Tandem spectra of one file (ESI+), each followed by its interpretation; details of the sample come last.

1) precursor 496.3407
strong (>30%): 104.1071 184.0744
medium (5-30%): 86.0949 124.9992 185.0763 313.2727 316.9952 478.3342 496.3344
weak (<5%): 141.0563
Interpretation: The ion is C24H51NO7P+. Class: Glycerophospholipids. Observed at 373 s.
Peak assignments: 104.1071: C5H14NO+ | 124.9992: C2H6O4P+ | 184.0744: C5H15NO4P+ | 313.2727: C19H37O3+ | 496.3344: precursor

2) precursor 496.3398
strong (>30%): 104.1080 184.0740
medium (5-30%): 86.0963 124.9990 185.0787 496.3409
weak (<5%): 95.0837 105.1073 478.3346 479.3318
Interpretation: Level 3: LPC 16:0 | C24H50NO7P | [M+H]+. Observed at 373 s.
Peak assignments: 86.0963: C5H12N+ | 104.1080: C5H14NO+ | 124.9990: C2H6O4P+ | 184.0740: C5H15NO4P+ | 496.3409: precursor

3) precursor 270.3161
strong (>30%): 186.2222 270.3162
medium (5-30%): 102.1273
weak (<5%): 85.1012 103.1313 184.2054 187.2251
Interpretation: The ion is C18H40N+. Class: Organonitrogen compounds. Observed at 325 s.
Peak assignments: 102.1273: C6H16N+ | 184.2054: C12H26N+ | 186.2222: C12H28N+ | 270.3162: precursor

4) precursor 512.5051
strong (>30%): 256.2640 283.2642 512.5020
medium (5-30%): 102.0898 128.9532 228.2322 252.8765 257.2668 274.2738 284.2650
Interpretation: The ion is C32H66NO3+. Observed at 405 s.
Peak assignments: 228.2322: C14H30NO+ | 256.2640: C16H34NO+ | 274.2738: C16H36NO2+ | 283.2642: C18H35O2+ | 512.5020: precursor

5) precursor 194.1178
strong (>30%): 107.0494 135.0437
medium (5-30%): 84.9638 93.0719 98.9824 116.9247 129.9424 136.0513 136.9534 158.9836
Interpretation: The ion is C11H16NO2+. Observed at 57 s.
Peak assignments: 107.0494: C7H7O+ | 135.0437: C8H7O2+ | 136.0513: C8H8O2+•

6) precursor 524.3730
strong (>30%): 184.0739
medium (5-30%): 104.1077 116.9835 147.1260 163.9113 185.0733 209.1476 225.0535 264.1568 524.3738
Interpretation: Lipid: LPC 18:0 (C26H54NO7P, [M+H]+). Observed at 398 s.
Peak assignments: 104.1077: C5H14NO+ | 184.0739: C5H15NO4P+ | 524.3738: precursor

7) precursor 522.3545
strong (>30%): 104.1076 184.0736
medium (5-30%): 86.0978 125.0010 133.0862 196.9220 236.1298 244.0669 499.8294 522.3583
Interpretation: LPC 18:1, C26H52NO7P, [M+H]+; lysophosphatidylcholine by its class-specific fragments. Observed at 381 s.
Peak assignments: 104.1076: C5H14NO+ | 184.0736: C5H15NO4P+ | 522.3583: precursor

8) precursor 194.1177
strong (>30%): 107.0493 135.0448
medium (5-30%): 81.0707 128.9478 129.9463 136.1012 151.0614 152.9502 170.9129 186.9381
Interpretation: The ion is C11H16NO2+. Observed at 93 s.
Peak assignments: 81.0707: C6H9+ | 107.0493: C7H7O+ | 135.0448: C8H7O2+

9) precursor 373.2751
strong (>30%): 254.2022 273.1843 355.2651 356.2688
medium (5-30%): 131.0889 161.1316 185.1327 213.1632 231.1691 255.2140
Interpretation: The ion is C24H37O3+. Observed at 294 s.
Peak assignments: 161.1316: C12H17+ | 185.1327: C14H17+ | 213.1632: C16H21+ | 254.2022: C19H26+• | 273.1843: C18H25O2+ | 355.2651: C24H35O2+

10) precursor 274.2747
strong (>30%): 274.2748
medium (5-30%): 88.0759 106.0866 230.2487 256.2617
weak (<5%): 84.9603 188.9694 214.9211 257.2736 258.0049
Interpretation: Likely formula C16H35NO2 ([M+H]+, ion C16H36NO2+). Observed at 263 s.
Peak assignments: 88.0759: C4H10NO+ | 106.0866: C4H12NO2+ | 230.2487: C14H32NO+ | 274.2748: precursor
Ranked candidates: Lauryldiethanolamine, CCCCCCCCCCCCN(CCO)CCO as [M+H]+ (35%) | Palmitic acid, CCCCCCCCCCCCCCCC(=O)O as [M+NH4]+ (30%) | Methyl pentadecanoate, CCCCCCCCCCCCCCC(=O)OC as [M+NH4]+ (3%) | something else (32%)

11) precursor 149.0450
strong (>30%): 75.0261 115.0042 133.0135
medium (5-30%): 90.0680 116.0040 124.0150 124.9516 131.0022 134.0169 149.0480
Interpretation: The ion is C6H13S2+. Observed at 175 s.
Peak assignments: 75.0261: C3H7S+ | 133.0135: C5H9S2+

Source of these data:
Mass spectrometer: maXis
Run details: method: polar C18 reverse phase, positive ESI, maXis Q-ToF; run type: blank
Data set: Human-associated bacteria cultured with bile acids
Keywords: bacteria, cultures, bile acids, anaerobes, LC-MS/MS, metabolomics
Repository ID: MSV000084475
